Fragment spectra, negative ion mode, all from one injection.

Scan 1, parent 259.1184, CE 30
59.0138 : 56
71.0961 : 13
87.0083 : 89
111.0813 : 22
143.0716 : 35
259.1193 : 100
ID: Ion formula C12H19O6-; adduct and structure open. (p = 0.96). Eluted at 3.5 min.
Peaks:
m/z 59.0138 C2H3O2-
m/z 87.0083 C3H3O3-
m/z 111.0813 C7H11O-
m/z 143.0716 C7H11O3-
m/z 259.1193 precursor

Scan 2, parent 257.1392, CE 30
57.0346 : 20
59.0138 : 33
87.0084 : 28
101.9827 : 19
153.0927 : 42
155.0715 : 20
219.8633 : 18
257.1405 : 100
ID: Ion formula C13H21O5-; adduct and structure open. (p = 1.00). Eluted at 3.5 min.
Peaks:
m/z 57.0346 C3H5O-
m/z 59.0138 C2H3O2-
m/z 87.0084 C3H3O3-
m/z 153.0927 C9H13O2-
m/z 155.0715 C8H11O3-
m/z 257.1405 precursor

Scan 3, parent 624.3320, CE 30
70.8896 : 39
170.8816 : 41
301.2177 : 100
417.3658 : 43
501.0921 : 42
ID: No annotation. Eluted at 3.5 min.

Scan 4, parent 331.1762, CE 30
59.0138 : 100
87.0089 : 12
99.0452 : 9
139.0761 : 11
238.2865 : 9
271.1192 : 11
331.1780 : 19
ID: Ion formula C16H27O7-; adduct and structure open. (p = 0.98). Eluted at 3.6 min.
Peaks:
m/z 59.0138 C2H3O2-
m/z 87.0089 C3H3O3-
m/z 99.0452 C5H7O2-
m/z 139.0761 C8H11O2-
m/z 271.1192 C13H19O6- loss of C3H8O
m/z 331.1780 precursor

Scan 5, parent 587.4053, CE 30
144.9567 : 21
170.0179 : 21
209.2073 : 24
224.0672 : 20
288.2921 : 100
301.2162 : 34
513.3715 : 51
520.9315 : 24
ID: No confident match or formula. Eluted at 3.6 min.

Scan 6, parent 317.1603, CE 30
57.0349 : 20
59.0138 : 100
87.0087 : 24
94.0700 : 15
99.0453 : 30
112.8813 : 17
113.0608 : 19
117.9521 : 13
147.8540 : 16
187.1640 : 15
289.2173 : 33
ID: Ion formula C15H25O7-; adduct and structure open. (p = 0.94). Eluted at 3.6 min.
Peaks:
m/z 57.0349 C3H5O-
m/z 59.0138 C2H3O2-
m/z 87.0087 C3H3O3-
m/z 99.0453 C5H7O2-
m/z 113.0608 C6H9O2-

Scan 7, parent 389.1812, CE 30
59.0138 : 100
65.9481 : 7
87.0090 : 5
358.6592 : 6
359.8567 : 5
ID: Ion formula C18H29O9-; adduct and structure open. (p = 0.96). Eluted at 3.6 min.
Peaks:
m/z 59.0138 C2H3O2-
m/z 87.0090 C3H3O3-

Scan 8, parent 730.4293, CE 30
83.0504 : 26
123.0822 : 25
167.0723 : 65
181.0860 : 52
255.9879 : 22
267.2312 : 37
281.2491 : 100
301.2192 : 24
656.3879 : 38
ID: Unknown. Eluted at 3.6 min.

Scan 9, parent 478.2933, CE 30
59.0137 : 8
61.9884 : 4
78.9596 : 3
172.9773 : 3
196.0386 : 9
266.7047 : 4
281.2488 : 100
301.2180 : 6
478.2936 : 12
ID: Fragments are those of a lysophosphatidylethanolamine. Mass fits LPE 18:1, C23H46NO7P, as [M-H]-. Eluted at 3.6 min.
Peaks:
m/z 59.0137 C2H3O2-
m/z 196.0386 C5H11NO5P-
m/z 281.2488 C18H33O2-
m/z 478.2936 precursor

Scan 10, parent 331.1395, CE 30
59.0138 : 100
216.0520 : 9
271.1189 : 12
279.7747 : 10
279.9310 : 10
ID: Ion formula C15H23O8-; adduct and structure open. (p = 0.90). Eluted at 3.6 min.
Peaks:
m/z 59.0138 C2H3O2-
m/z 271.1189 C13H19O6- loss of C2H4O2

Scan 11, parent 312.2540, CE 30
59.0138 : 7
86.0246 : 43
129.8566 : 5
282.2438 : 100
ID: Ion formula C18H34NO3-; adduct and structure open. (p = 0.90). Eluted at 3.6 min.
Peaks:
m/z 59.0138 C2H3O2-
m/z 86.0246 C3H4NO2-
m/z 282.2438 C17H32NO2- loss of CH2O

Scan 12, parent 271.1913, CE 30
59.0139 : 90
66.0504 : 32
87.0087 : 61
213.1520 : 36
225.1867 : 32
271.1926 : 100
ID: Ion formula C15H27O4-; adduct and structure open. (p = 0.98). Eluted at 3.6 min.
Peaks:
m/z 59.0139 C2H3O2-
m/z 87.0087 C3H3O3-
m/z 225.1867 C14H25O2- loss of CH2O2
m/z 271.1926 precursor

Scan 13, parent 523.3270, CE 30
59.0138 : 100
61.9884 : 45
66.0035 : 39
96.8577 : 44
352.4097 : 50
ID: Not annotated. Eluted at 3.6 min.

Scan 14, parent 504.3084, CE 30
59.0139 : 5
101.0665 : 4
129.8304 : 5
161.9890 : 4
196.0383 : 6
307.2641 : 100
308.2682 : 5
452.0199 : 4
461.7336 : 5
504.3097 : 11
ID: Level 3: LPE 20:2 | C25H48NO7P | [M-H]-. Eluted at 3.6 min.
Peaks:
m/z 59.0139 C2H3O2-
m/z 196.0383 C5H11NO5P-
m/z 307.2641 C20H35O2-
m/z 504.3097 precursor

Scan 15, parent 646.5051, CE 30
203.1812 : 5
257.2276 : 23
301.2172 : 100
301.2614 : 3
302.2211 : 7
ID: Not annotated. Eluted at 3.6 min.

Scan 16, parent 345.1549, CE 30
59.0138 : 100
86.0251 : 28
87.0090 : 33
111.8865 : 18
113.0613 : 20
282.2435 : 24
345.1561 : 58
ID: Ion formula C16H25O8-; adduct and structure open. (p = 0.97). Eluted at 3.6 min.
Peaks:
m/z 59.0138 C2H3O2-
m/z 87.0090 C3H3O3-
m/z 113.0613 C6H9O2-
m/z 345.1561 precursor

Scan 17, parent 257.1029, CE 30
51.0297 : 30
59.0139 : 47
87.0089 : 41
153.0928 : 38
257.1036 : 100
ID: Ion formula C12H17O6-; adduct and structure open. (p = 0.93). Eluted at 3.6 min.
Peaks:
m/z 59.0139 C2H3O2-
m/z 87.0089 C3H3O3-
m/z 153.0928 C9H13O2-
m/z 257.1036 precursor
Candidates, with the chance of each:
CC=CC1OC2C(C)OC(=O)C2CC1O as [M+HCOO]- 0.09
3,5-diacetyloxy-4-methylcyclohexane-1-carboxylic acid, CC(=O)OC1CC(C(=O)O)CC(OC(C)=O)C1C as [M-H]- 0.04
other 0.87

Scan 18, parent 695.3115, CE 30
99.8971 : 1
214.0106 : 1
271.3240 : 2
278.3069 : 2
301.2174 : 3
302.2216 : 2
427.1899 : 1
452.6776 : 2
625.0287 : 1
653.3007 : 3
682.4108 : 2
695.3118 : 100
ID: Unknown. Eluted at 3.6 min.

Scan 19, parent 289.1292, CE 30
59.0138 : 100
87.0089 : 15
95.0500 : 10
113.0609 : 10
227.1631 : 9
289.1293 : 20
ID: Ion formula C13H21O7-; adduct and structure open. (p = 0.98). Eluted at 3.6 min.
Peaks:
m/z 59.0138 C2H3O2-
m/z 87.0089 C3H3O3-
m/z 95.0500 C6H7O-
m/z 113.0609 C6H9O2-
m/z 289.1293 precursor

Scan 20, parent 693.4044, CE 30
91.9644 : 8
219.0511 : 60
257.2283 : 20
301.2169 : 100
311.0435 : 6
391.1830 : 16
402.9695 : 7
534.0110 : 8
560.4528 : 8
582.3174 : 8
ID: Not annotated. Eluted at 3.6 min.

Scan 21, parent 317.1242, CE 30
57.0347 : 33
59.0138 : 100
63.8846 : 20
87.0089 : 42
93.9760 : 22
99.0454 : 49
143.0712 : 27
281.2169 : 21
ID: Ion formula C14H21O8-; adduct and structure open. (p = 0.94). Eluted at 3.6 min.
Peaks:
m/z 57.0347 C3H5O-
m/z 59.0138 C2H3O2-
m/z 87.0089 C3H3O3-
m/z 99.0454 C5H7O2-
m/z 143.0712 C7H11O3-

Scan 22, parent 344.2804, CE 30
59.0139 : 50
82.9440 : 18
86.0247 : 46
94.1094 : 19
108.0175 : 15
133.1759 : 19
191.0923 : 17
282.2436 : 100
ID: Ion formula C19H38NO4-; adduct and structure open. (p = 0.98). Eluted at 3.6 min.
Peaks:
m/z 59.0139 C2H3O2-
m/z 86.0247 C3H4NO2-
m/z 282.2436 C17H32NO2- loss of C2H6O2

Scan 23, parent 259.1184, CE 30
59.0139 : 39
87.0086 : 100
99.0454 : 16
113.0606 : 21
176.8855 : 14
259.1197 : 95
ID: Ion formula C12H19O6-; adduct and structure open. (p = 0.99). Eluted at 3.6 min.
Peaks:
m/z 59.0139 C2H3O2-
m/z 87.0086 C3H3O3-
m/z 99.0454 C5H7O2-
m/z 113.0606 C6H9O2-
m/z 259.1197 precursor

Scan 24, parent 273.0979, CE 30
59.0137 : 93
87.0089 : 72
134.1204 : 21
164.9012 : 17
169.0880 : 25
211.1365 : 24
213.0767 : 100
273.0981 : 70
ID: Ion formula C12H17O7-; adduct and structure open. (p = 0.99). Eluted at 3.6 min.
Peaks:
m/z 59.0137 C2H3O2-
m/z 87.0089 C3H3O3-
m/z 213.0767 C10H13O5- loss of C2H4O2
m/z 273.0981 precursor

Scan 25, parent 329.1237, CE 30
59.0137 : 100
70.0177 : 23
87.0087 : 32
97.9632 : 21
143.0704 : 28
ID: Ion formula C15H21O8-; adduct and structure open. (p = 0.95). Eluted at 3.6 min.
Peaks:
m/z 59.0137 C2H3O2-
m/z 87.0087 C3H3O3-
m/z 143.0704 C7H11O3-

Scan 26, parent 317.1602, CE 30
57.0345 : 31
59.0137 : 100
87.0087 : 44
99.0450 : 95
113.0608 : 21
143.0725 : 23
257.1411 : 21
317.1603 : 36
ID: Ion formula C15H25O7-; adduct and structure open. (p = 0.92). Eluted at 3.7 min.
Peaks:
m/z 57.0345 C3H5O-
m/z 59.0137 C2H3O2-
m/z 87.0087 C3H3O3-
m/z 99.0450 C5H7O2-
m/z 113.0608 C6H9O2-
m/z 317.1603 precursor

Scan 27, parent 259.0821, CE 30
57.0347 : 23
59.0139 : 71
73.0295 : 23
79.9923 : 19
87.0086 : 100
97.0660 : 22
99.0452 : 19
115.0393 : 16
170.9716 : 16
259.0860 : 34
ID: Ion formula C11H15O7-; adduct and structure open. (p = 0.99). Eluted at 3.7 min.
Peaks:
m/z 57.0347 C3H5O-
m/z 59.0139 C2H3O2-
m/z 73.0295 C3H5O2-
m/z 87.0086 C3H3O3-
m/z 97.0660 C6H9O-
m/z 99.0452 C5H7O2-
m/z 115.0393 C5H7O3-

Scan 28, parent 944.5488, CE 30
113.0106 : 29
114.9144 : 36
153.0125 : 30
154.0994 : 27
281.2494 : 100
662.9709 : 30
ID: Not annotated. Eluted at 3.7 min.

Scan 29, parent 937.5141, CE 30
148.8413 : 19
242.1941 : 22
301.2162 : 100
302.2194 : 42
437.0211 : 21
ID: Unassigned. Eluted at 3.7 min.

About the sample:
Organism: Caenorhabditis elegans
Acquired on: Thermo Orbitrap ID-X Tribrid
Preparation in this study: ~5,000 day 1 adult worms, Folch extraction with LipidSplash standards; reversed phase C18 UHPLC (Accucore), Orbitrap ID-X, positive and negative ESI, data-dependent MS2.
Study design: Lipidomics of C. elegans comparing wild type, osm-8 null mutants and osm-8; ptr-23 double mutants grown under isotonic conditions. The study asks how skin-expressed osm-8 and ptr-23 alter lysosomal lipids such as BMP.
Run details: time: day 1 adult; medium: NGM plates with OP50, 51 mM NaCl; genotype: wild type; method: negative mode lipidomics, C18; material: whole worms (day 1 adults)
Title: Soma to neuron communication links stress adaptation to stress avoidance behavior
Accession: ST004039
